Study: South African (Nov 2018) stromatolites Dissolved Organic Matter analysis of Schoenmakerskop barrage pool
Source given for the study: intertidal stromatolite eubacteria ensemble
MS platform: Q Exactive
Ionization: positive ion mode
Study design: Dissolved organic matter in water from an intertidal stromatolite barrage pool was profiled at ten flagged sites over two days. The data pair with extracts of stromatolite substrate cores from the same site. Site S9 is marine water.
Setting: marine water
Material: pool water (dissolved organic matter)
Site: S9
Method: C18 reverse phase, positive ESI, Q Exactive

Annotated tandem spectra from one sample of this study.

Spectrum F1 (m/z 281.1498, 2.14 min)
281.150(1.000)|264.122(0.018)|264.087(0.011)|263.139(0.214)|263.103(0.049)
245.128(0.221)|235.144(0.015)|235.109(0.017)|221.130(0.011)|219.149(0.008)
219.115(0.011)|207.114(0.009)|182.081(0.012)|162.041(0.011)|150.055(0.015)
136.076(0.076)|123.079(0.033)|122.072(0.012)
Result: The ion is C14H21N2O4+. Confidence 0.99.
Peak formulas, by exact mass: 136.076 = C8H10NO+; 150.055 = C8H8NO2+; 182.081 = C9H12NO3+ (C5H9NO lost); 235.144 = C13H19N2O2+ (CH2O2 lost); 245.128 = C14H17N2O2+ (2 H2O lost); 263.139 = C14H19N2O3+ (H2O lost); 264.122 = C14H18NO4+ (NH3 lost); 281.150 = C14H21N2O4+ precursor
Chance of each structure for C14H20N2O4 [M+H]+: NCCCC(NC(Cc1ccccc1)C(=O)O)C(=O)O 16%; 2,5-bis(propylamino)terephthalic acid, CCCNc1cc(C(=O)O)c(NCCC)cc1C(=O)O 9%; something else 75%

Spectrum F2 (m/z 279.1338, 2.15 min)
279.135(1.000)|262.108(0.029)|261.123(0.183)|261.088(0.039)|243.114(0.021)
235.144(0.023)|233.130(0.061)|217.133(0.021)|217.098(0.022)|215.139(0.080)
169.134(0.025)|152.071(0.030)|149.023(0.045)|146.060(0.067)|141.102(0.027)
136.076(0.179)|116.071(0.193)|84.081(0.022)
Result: The ion is C14H19N2O4+. Likely class: Carboxylic acids and derivatives. Confidence 1.00.
Peak formulas, by exact mass: 84.081 = C5H10N+; 116.071 = C5H10NO2+; 136.076 = C8H10NO+; 141.102 = C7H13N2O+; 146.060 = C9H8NO+; 149.023 = C8H5O3+; 152.071 = C8H10NO2+; 217.098 = C12H13N2O2+ (C2H6O2 lost); 217.133 = C13H17N2O+ (CH2O3 lost); 235.144 = C13H19N2O2+ (CO2 lost); 261.123 = C14H17N2O3+ (H2O lost); 262.108 = C14H16NO4+ (NH3 lost); 279.135 = C14H19N2O4+ precursor

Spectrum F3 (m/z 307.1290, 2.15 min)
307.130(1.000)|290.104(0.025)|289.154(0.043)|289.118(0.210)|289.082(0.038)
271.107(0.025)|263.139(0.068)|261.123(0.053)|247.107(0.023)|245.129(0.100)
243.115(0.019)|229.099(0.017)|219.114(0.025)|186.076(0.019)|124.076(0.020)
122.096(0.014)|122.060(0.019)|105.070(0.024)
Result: The ion is C15H19N2O5+. Confidence 0.99.
Peak formulas, by exact mass: 105.070 = C8H9+; 122.060 = C7H8NO+; 122.096 = C8H12N+; 124.076 = C7H10NO+; 186.076 = C8H12NO4+; 245.129 = C14H17N2O2+ (CH2O3 lost); 247.107 = C13H15N2O3+ (C2H4O2 lost); 261.123 = C14H17N2O3+ (CH2O2 lost); 263.139 = C14H19N2O3+ (CO2 lost); 271.107 = C15H15N2O3+ (2 H2O lost); 289.118 = C15H17N2O4+ (H2O lost); 307.130 = C15H19N2O5+ precursor

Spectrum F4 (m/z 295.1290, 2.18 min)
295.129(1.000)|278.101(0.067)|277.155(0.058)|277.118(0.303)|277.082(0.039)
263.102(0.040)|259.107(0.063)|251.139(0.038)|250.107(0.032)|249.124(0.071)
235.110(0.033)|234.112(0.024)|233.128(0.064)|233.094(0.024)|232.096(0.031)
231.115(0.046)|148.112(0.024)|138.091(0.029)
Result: The ion is C14H19N2O5+. Confidence 1.00.
Peak formulas, by exact mass: 138.091 = C8H12NO+; 148.112 = C10H14N+; 232.096 = C13H14NO3+ (CH5NO2 lost); 233.128 = C13H17N2O2+ (CH2O3 lost); 234.112 = C13H16NO3+ (CH3NO2 lost); 249.124 = C13H17N2O3+ (CH2O2 lost); 250.107 = C13H16NO4+ (CH3NO lost); 251.139 = C13H19N2O3+ (CO2 lost); 259.107 = C14H15N2O3+ (2 H2O lost); 263.102 = C13H15N2O4+ (CH4O lost); 277.118 = C14H17N2O4+ (H2O lost); 295.129 = C14H19N2O5+ precursor

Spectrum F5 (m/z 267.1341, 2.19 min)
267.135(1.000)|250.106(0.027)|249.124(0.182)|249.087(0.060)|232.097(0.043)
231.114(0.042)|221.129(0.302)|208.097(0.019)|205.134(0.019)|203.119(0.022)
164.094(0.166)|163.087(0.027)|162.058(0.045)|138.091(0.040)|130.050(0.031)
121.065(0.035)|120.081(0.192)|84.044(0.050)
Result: C13H19N2O4+; most likely C13H18N2O4 as [M+H]+. No structure assigned. Confidence 0.83.
Peak formulas, by exact mass: 84.044 = C4H6NO+; 120.081 = C8H10N+; 121.065 = C8H9O+; 130.050 = C5H8NO3+; 138.091 = C8H12NO+; 163.087 = C9H11N2O+; 164.094 = C9H12N2O+•; 205.134 = C12H17N2O+ (CH2O3 lost); 208.097 = C11H14NO3+ (C2H5NO lost); 221.129 = C12H17N2O2+ (CH2O2 lost); 232.097 = C13H14NO3+ (H2O + NH3 lost); 249.124 = C13H17N2O3+ (H2O lost); 267.135 = C13H19N2O4+ precursor

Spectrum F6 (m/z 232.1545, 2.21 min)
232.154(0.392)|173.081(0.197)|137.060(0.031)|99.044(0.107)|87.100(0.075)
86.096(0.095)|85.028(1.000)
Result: [M+H]+ of CAR 4:0, C11H21NO4 (rule-based lipid annotation).
Peak formulas, by exact mass: 85.028 = C4H5O2+; 86.096 = C5H12N+; 99.044 = C5H7O2+; 173.081 = C8H13O4+ (C3H9N lost); 232.154 = C11H22NO4+ precursor

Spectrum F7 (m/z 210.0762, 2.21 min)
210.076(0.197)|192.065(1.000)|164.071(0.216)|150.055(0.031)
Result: C10H12NO4+; most likely C10H11NO4 as [M+H]+. No structure assigned. Confidence 0.85.
Peak formulas, by exact mass: 164.071 = C9H10NO2+ (CH2O2 lost); 192.065 = C10H10NO3+ (H2O lost); 210.076 = C10H12NO4+ precursor
Chance of each structure for C10H11NO4 [M+H]+: 4-Hydroxyphenylacetylglycine, O=C(O)CNC(=O)Cc1ccc(O)cc1 13%; N-Formyl-tyrosine, O=CNC(Cc1ccc(O)cc1)C(=O)O 3%; something else 84%

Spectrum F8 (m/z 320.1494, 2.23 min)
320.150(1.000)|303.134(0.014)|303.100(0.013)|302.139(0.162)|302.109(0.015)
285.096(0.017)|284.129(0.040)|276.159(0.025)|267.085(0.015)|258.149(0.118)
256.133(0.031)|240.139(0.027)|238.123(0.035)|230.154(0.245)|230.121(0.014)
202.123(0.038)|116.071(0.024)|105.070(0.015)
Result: C17H22NO5+; most likely C17H21NO5 as [M+H]+. No structure assigned. Confidence 0.95.
Peak formulas, by exact mass: 105.070 = C8H9+; 116.071 = C5H10NO2+; 202.123 = C13H16NO+; 230.154 = C15H20NO+ (C2H2O4 lost); 238.123 = C16H16NO+ (CH6O4 lost); 240.139 = C16H18NO+ (CH4O4 lost); 256.133 = C16H18NO2+ (CH2O2 + H2O lost); 258.149 = C16H20NO2+ (CH2O3 lost); 276.159 = C16H22NO3+ (CO2 lost); 284.129 = C17H18NO3+ (2 H2O lost); 302.139 = C17H20NO4+ (H2O lost); 320.150 = C17H22NO5+ precursor

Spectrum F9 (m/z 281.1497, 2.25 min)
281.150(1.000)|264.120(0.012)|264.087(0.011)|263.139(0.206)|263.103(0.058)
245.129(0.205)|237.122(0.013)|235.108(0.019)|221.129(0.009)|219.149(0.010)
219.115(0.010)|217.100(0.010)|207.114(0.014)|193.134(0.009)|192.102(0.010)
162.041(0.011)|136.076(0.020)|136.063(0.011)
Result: The ion is C14H21N2O4+. Confidence 0.99.
Peak formulas, by exact mass: 136.076 = C8H10NO+; 192.102 = C11H14NO2+ (C3H7NO2 lost); 193.134 = C11H17N2O+ (C3H4O3 lost); 219.149 = C13H19N2O+ (CH2O3 lost); 221.129 = C12H17N2O2+ (C2H4O2 lost); 235.108 = C12H15N2O3+ (C2H6O lost); 245.129 = C14H17N2O2+ (2 H2O lost); 263.139 = C14H19N2O3+ (H2O lost); 281.150 = C14H21N2O4+ precursor
Chance of each structure for C14H20N2O4 [M+H]+: NCCCC(NC(Cc1ccccc1)C(=O)O)C(=O)O 16%; 2,5-bis(propylamino)terephthalic acid, CCCNc1cc(C(=O)O)c(NCCC)cc1C(=O)O 9%; something else 75%

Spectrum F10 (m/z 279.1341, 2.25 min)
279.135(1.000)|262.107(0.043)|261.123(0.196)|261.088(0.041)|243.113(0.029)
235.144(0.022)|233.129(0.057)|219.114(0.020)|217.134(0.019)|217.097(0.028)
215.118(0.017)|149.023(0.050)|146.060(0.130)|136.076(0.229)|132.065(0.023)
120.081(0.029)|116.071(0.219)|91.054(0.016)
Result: The ion is C14H19N2O4+. Likely class: Carboxylic acids and derivatives. Confidence 1.00.
Peak formulas, by exact mass: 91.054 = C7H7+; 116.071 = C5H10NO2+; 120.081 = C8H10N+; 132.065 = C5H10NO3+; 136.076 = C8H10NO+; 146.060 = C9H8NO+; 149.023 = C8H5O3+; 215.118 = C13H15N2O+ (CH2O2 + H2O lost); 217.097 = C12H13N2O2+ (C2H6O2 lost); 217.134 = C13H17N2O+ (CH2O3 lost); 235.144 = C13H19N2O2+ (CO2 lost); 243.113 = C14H15N2O2+ (2 H2O lost); 261.123 = C14H17N2O3+ (H2O lost); 262.107 = C14H16NO4+ (NH3 lost); 279.135 = C14H19N2O4+ precursor

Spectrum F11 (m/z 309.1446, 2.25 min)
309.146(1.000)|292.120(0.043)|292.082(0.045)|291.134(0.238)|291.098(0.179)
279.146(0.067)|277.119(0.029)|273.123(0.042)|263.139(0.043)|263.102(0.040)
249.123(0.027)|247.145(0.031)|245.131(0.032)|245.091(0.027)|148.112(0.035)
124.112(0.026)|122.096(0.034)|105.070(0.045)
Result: The ion is C15H21N2O5+. Confidence 0.99.
Peak formulas, by exact mass: 105.070 = C8H9+; 122.096 = C8H12N+; 124.112 = C8H14N+; 148.112 = C10H14N+; 245.091 = C13H13N2O3+ (C2H8O2 lost); 247.145 = C14H19N2O2+ (CH2O3 lost); 249.123 = C13H17N2O3+ (C2H4O2 lost); 263.102 = C13H15N2O4+ (C2H6O lost); 263.139 = C14H19N2O3+ (CH2O2 lost); 273.123 = C15H17N2O3+ (2 H2O lost); 277.119 = C14H17N2O4+ (CH4O lost); 291.134 = C15H19N2O4+ (H2O lost); 309.146 = C15H21N2O5+ precursor

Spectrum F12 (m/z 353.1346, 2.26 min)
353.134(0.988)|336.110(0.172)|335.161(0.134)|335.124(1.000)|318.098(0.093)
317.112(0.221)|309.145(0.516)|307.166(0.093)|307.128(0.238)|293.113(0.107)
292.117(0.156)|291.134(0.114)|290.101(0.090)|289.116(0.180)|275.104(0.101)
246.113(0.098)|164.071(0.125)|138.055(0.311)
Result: The ion is C16H21N2O7+. Confidence 0.99.
Peak formulas, by exact mass: 138.055 = C7H8NO2+; 164.071 = C9H10NO2+; 246.113 = C14H16NO3+; 289.116 = C12H19NO7+•; 291.134 = C15H19N2O4+ (CH2O3 lost); 292.117 = C15H18NO5+ (CH3NO2 lost); 293.113 = C14H17N2O5+ (C2H4O2 lost); 307.128 = C15H19N2O5+ (CH2O2 lost); 309.145 = C15H21N2O5+ (CO2 lost); 318.098 = C16H16NO6+ (H2O + NH3 lost); 335.124 = C16H19N2O6+ (H2O lost); 353.134 = C16H21N2O7+ precursor

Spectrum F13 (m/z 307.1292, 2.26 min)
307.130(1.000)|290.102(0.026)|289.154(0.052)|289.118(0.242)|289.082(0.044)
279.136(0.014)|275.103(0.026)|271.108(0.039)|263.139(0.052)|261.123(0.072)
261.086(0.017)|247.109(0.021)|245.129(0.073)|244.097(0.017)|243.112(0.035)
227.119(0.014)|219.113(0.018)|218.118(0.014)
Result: The ion is C15H19N2O5+. Confidence 0.99.
Peak formulas, by exact mass: 218.118 = C13H16NO2+ (C2H3NO3 lost); 219.113 = C12H15N2O2+ (C3H4O3 lost); 243.112 = C14H15N2O2+ (CH2O2 + H2O lost); 244.097 = C14H14NO3+ (CH5NO2 lost); 245.129 = C14H17N2O2+ (CH2O3 lost); 261.086 = C13H13N2O4+ (C2H6O lost); 261.123 = C14H17N2O3+ (CH2O2 lost); 263.139 = C14H19N2O3+ (CO2 lost); 271.108 = C15H15N2O3+ (2 H2O lost); 275.103 = C14H15N2O4+ (CH4O lost); 289.118 = C15H17N2O4+ (H2O lost); 290.102 = C15H16NO5+ (NH3 lost); 307.130 = C15H19N2O5+ precursor

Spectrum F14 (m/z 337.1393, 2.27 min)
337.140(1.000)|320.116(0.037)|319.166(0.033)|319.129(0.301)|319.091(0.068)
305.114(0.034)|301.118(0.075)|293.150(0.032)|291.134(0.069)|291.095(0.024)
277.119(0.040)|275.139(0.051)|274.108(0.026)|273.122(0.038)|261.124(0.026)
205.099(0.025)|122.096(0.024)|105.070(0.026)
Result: Tentative composition C16H21N2O6+. Confidence 0.85.
Peak formulas, by exact mass: 105.070 = C8H9+; 122.096 = C8H12N+; 261.124 = C14H17N2O3+ (C2H4O3 lost); 274.108 = C15H16NO4+ (CH5NO2 lost); 275.139 = C15H19N2O3+ (CH2O3 lost); 277.119 = C14H17N2O4+ (C2H4O2 lost); 291.134 = C15H19N2O4+ (CH2O2 lost); 293.150 = C15H21N2O4+ (CO2 lost); 301.118 = C16H17N2O4+ (2 H2O lost); 305.114 = C15H17N2O5+ (CH4O lost); 319.129 = C16H19N2O5+ (H2O lost); 337.140 = C16H21N2O6+ precursor

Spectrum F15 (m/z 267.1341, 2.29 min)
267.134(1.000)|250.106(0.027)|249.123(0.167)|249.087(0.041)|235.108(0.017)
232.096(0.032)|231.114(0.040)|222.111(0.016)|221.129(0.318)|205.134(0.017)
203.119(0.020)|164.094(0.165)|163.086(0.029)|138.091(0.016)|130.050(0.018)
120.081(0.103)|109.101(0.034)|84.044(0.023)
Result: C13H19N2O4+; most likely C13H18N2O4 as [M+H]+. No structure assigned. Confidence 0.72.
Peak formulas, by exact mass: 84.044 = C4H6NO+; 109.101 = C8H13+; 120.081 = C8H10N+; 130.050 = C5H8NO3+; 138.091 = C8H12NO+; 163.086 = C9H11N2O+; 164.094 = C9H12N2O+•; 205.134 = C12H17N2O+ (CH2O3 lost); 221.129 = C12H17N2O2+ (CH2O2 lost); 232.096 = C13H14NO3+ (H2O + NH3 lost); 235.108 = C12H15N2O3+ (CH4O lost); 249.123 = C13H17N2O3+ (H2O lost); 267.134 = C13H19N2O4+ precursor

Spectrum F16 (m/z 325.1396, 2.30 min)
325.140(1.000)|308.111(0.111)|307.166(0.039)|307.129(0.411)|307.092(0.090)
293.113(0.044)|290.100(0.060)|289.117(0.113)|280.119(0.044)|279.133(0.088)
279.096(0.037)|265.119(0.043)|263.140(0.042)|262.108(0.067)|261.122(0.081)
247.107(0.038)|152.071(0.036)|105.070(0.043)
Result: C15H21N2O6+; most likely C15H20N2O6 as [M+H]+. No structure assigned. Confidence 0.74.
Peak formulas, by exact mass: 105.070 = C8H9+; 152.071 = C8H10NO2+; 247.107 = C13H15N2O3+ (C2H6O3 lost); 261.122 = C14H17N2O3+ (CH2O2 + H2O lost); 262.108 = C14H16NO4+ (CH5NO2 lost); 263.140 = C14H19N2O3+ (CH2O3 lost); 265.119 = C13H17N2O4+ (C2H4O2 lost); 279.133 = C14H19N2O4+ (CH2O2 lost); 280.119 = C14H18NO5+ (CH3NO lost); 293.113 = C14H17N2O5+ (CH4O lost); 307.129 = C15H19N2O5+ (H2O lost); 325.140 = C15H21N2O6+ precursor

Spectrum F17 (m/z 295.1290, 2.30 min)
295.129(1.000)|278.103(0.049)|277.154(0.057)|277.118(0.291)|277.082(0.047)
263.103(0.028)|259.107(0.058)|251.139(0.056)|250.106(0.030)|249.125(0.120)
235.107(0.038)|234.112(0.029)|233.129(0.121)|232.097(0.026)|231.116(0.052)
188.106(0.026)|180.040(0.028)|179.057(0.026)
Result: The ion is C14H19N2O5+. Confidence 1.00.
Peak formulas, by exact mass: 188.106 = C12H14NO+; 232.097 = C13H14NO3+ (CH5NO2 lost); 233.129 = C13H17N2O2+ (CH2O3 lost); 234.112 = C13H16NO3+ (CH3NO2 lost); 235.107 = C12H15N2O3+ (C2H4O2 lost); 251.139 = C13H19N2O3+ (CO2 lost); 259.107 = C14H15N2O3+ (2 H2O lost); 263.103 = C13H15N2O4+ (CH4O lost); 277.118 = C14H17N2O4+ (H2O lost); 278.103 = C14H16NO5+ (NH3 lost); 295.129 = C14H19N2O5+ precursor

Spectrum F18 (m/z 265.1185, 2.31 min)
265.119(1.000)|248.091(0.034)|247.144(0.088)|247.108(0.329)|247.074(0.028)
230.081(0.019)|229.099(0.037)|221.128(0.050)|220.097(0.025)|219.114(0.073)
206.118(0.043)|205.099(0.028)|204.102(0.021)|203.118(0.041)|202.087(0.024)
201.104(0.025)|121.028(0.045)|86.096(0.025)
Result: The ion is C13H17N2O4+. Confidence 0.99.
Peak formulas, by exact mass: 86.096 = C5H12N+; 121.028 = C7H5O2+; 202.087 = C12H12NO2+ (CH5NO2 lost); 203.118 = C12H15N2O+ (CH2O3 lost); 204.102 = C12H14NO2+ (CH3NO2 lost); 206.118 = C12H16NO2+ (CHNO2 lost); 220.097 = C12H14NO3+ (CH3NO lost); 221.128 = C12H17N2O2+ (CO2 lost); 230.081 = C13H12NO3+ (H2O + NH3 lost); 247.108 = C13H15N2O3+ (H2O lost); 248.091 = C13H14NO4+ (NH3 lost); 265.119 = C13H17N2O4+ precursor

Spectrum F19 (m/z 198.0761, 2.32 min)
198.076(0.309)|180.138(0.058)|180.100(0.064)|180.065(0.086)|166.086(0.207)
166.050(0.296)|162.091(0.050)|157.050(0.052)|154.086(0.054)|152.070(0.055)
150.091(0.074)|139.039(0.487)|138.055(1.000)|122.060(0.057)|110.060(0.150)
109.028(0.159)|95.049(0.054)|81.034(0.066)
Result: The ion is C9H12NO4+. Confidence 1.00.
Peak formulas, by exact mass: 81.034 = C5H5O+; 95.049 = C6H7O+; 109.028 = C6H5O2+ (C3H7NO2 lost); 110.060 = C6H8NO+ (C3H4O3 lost); 122.060 = C7H8NO+ (C2H4O3 lost); 138.055 = C7H8NO2+ (C2H4O2 lost); 139.039 = C7H7O3+ (C2H5NO lost); 152.070 = C8H10NO2+ (CH2O2 lost); 154.086 = C8H12NO2+ (CO2 lost); 157.050 = C7H9O4+ (C2H3N lost); 166.050 = C8H8NO3+ (CH4O lost); 180.065 = C9H10NO3+ (H2O lost); 198.076 = C9H12NO4+ precursor

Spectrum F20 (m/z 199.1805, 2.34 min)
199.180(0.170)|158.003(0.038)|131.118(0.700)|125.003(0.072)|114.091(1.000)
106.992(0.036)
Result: C11H23N2O+; most likely C11H22N2O as [M+H]+. No structure assigned. Confidence 0.95.
Peak formulas, by exact mass: 114.091 = C6H12NO+ (C5H11N lost); 131.118 = C6H15N2O+ (C5H8 lost); 199.180 = C11H23N2O+ precursor
Chance of each structure for C11H22N2O [M+H]+: CC(=O)NCCCCNC1CCCC1 16%; something else 84%

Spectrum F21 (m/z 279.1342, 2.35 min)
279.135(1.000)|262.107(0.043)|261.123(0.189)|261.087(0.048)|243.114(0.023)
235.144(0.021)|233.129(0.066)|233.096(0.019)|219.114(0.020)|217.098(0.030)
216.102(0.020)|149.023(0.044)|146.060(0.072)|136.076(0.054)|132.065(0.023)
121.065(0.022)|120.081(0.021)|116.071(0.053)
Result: The ion is C14H19N2O4+. Confidence 0.99.
Peak formulas, by exact mass: 116.071 = C5H10NO2+; 120.081 = C8H10N+; 121.065 = C8H9O+; 132.065 = C5H10NO3+; 136.076 = C8H10NO+; 146.060 = C9H8NO+; 149.023 = C8H5O3+; 216.102 = C13H14NO2+ (CH5NO2 lost); 217.098 = C12H13N2O2+ (C2H6O2 lost); 233.129 = C13H17N2O2+ (CH2O2 lost); 235.144 = C13H19N2O2+ (CO2 lost); 261.123 = C14H17N2O3+ (H2O lost); 262.107 = C14H16NO4+ (NH3 lost); 279.135 = C14H19N2O4+ precursor

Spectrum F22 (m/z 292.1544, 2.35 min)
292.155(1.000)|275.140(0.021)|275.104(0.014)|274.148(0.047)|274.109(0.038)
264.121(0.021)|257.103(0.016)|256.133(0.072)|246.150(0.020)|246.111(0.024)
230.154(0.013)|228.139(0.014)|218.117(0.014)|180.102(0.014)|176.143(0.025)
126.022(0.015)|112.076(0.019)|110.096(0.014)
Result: The ion is C16H22NO4+. Confidence 0.95.
Peak formulas, by exact mass: 110.096 = C7H12N+; 112.076 = C6H10NO+; 176.143 = C12H18N+; 180.102 = C10H14NO2+; 218.117 = C13H16NO2+ (C3H6O2 lost); 228.139 = C15H18NO+ (CH2O2 + H2O lost); 230.154 = C15H20NO+ (CH2O3 lost); 256.133 = C16H18NO2+ (2 H2O lost); 292.155 = C16H22NO4+ precursor

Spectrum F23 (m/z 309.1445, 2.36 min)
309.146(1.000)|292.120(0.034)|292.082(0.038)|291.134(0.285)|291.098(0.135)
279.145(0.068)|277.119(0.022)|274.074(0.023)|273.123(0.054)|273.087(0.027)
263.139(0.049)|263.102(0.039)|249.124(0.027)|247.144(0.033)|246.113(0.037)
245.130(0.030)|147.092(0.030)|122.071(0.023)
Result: The ion is C15H21N2O5+. Confidence 0.98.
Peak formulas, by exact mass: 147.092 = C9H11N2+; 246.113 = C14H16NO3+ (CH5NO2 lost); 247.144 = C14H19N2O2+ (CH2O3 lost); 249.124 = C13H17N2O3+ (C2H4O2 lost); 263.102 = C13H15N2O4+ (C2H6O lost); 263.139 = C14H19N2O3+ (CH2O2 lost); 273.123 = C15H17N2O3+ (2 H2O lost); 277.119 = C14H17N2O4+ (CH4O lost); 291.134 = C15H19N2O4+ (H2O lost); 309.146 = C15H21N2O5+ precursor

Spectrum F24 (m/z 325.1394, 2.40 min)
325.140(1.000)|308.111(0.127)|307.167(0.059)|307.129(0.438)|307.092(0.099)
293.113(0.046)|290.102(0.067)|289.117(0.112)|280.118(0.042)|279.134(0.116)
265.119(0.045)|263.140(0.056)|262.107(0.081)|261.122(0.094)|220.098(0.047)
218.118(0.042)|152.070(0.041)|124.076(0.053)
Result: The ion is C15H21N2O6+. Confidence 0.99.
Peak formulas, by exact mass: 124.076 = C7H10NO+; 152.070 = C8H10NO2+; 218.118 = C13H16NO2+; 220.098 = C12H14NO3+; 261.122 = C14H17N2O3+ (CH2O2 + H2O lost); 262.107 = C14H16NO4+ (CH5NO2 lost); 263.140 = C14H19N2O3+ (CH2O3 lost); 279.134 = C14H19N2O4+ (CH2O2 lost); 280.118 = C14H18NO5+ (CH3NO lost); 290.102 = C15H16NO5+ (H2O + NH3 lost); 293.113 = C14H17N2O5+ (CH4O lost); 307.129 = C15H19N2O5+ (H2O lost); 325.140 = C15H21N2O6+ precursor

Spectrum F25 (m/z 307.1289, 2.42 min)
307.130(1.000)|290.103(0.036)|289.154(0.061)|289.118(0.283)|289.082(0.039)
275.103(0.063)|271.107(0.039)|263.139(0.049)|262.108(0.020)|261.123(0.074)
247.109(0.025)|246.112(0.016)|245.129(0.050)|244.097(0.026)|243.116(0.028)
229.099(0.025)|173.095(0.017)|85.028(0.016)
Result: The ion is C15H19N2O5+. Confidence 1.00.
Peak formulas, by exact mass: 85.028 = C4H5O2+; 173.095 = C12H13O+; 244.097 = C14H14NO3+ (CH5NO2 lost); 245.129 = C14H17N2O2+ (CH2O3 lost); 246.112 = C14H16NO3+ (CH3NO2 lost); 261.123 = C14H17N2O3+ (CH2O2 lost); 262.108 = C14H16NO4+ (CH3NO lost); 263.139 = C14H19N2O3+ (CO2 lost); 271.107 = C15H15N2O3+ (2 H2O lost); 275.103 = C14H15N2O4+ (CH4O lost); 289.118 = C15H17N2O4+ (H2O lost); 290.103 = C15H16NO5+ (NH3 lost); 307.130 = C15H19N2O5+ precursor

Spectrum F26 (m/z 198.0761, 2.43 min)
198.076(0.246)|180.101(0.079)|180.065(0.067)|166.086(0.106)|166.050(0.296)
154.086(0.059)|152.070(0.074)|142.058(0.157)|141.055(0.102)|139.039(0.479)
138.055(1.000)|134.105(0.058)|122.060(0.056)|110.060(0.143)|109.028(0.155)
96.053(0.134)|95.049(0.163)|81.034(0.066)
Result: The ion is C9H12NO4+. Confidence 1.00.
Peak formulas, by exact mass: 81.034 = C5H5O+; 95.049 = C6H7O+; 109.028 = C6H5O2+ (C3H7NO2 lost); 110.060 = C6H8NO+ (C3H4O3 lost); 122.060 = C7H8NO+ (C2H4O3 lost); 138.055 = C7H8NO2+ (C2H4O2 lost); 139.039 = C7H7O3+ (C2H5NO lost); 141.055 = C7H9O3+ (C2H3NO lost); 152.070 = C8H10NO2+ (CH2O2 lost); 154.086 = C8H12NO2+ (CO2 lost); 166.050 = C8H8NO3+ (CH4O lost); 180.065 = C9H10NO3+ (H2O lost); 198.076 = C9H12NO4+ precursor

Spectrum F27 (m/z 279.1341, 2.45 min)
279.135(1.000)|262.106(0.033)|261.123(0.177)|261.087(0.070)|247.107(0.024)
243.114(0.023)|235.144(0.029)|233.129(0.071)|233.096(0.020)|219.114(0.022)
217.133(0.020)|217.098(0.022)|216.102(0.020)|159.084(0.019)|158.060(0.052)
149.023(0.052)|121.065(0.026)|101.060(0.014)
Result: The ion is C14H19N2O4+. Confidence 0.95.
Peak formulas, by exact mass: 101.060 = C5H9O2+; 121.065 = C8H9O+; 149.023 = C8H5O3+; 158.060 = C10H8NO+; 216.102 = C13H14NO2+ (CH5NO2 lost); 217.098 = C12H13N2O2+ (C2H6O2 lost); 217.133 = C13H17N2O+ (CH2O3 lost); 233.129 = C13H17N2O2+ (CH2O2 lost); 235.144 = C13H19N2O2+ (CO2 lost); 247.107 = C13H15N2O3+ (CH4O lost); 261.123 = C14H17N2O3+ (H2O lost); 262.106 = C14H16NO4+ (NH3 lost); 279.135 = C14H19N2O4+ precursor

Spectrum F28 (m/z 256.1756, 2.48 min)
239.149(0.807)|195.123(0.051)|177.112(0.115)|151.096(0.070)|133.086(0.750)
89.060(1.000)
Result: C10H22O6, seen as [M+NH4]+; assigned to pentaethylene glycol, OCCOCCOCCOCCOCCO. Likely class: Organooxygen compounds. Confidence 0.91.
Peak formulas, by exact mass: 89.060 = C4H9O2+ (piece *CCOCCO); 133.086 = C6H13O3+ (piece *CCOCCOCCO); 151.096 = C6H15O4+ (piece *OCCOCCOCCO); 177.112 = C8H17O4+ (piece *CCOCCOCCOCCO); 195.123 = C8H19O5+ (piece *OCCOCCOCCOCCO); 239.149 = C10H23O6+ (NH3 lost)
Chance of each structure for C10H22O6 [M+NH4]+: pentaethylene glycol, OCCOCCOCCOCCOCCO 91%; something else 9%

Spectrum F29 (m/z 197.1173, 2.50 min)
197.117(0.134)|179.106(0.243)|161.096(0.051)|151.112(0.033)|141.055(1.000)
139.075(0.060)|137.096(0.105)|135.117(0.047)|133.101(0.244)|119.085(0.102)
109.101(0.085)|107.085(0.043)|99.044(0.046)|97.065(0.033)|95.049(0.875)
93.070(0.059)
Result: The ion is C11H17O3+. Confidence 1.00.
Peak formulas, by exact mass: 93.070 = C7H9+; 95.049 = C6H7O+; 99.044 = C5H7O2+ (C6H10O lost); 107.085 = C8H11+ (C3H6O3 lost); 109.101 = C8H13+ (C3H4O3 lost); 119.085 = C9H11+ (C2H6O3 lost); 133.101 = C10H13+ (CH2O2 + H2O lost); 135.117 = C10H15+ (CH2O3 lost); 137.096 = C9H13O+ (C2H4O2 lost); 139.075 = C8H11O2+ (C3H6O lost); 141.055 = C7H9O3+ (C4H8 lost); 161.096 = C11H13O+ (2 H2O lost); 179.106 = C11H15O2+ (H2O lost); 197.117 = C11H17O3+ precursor
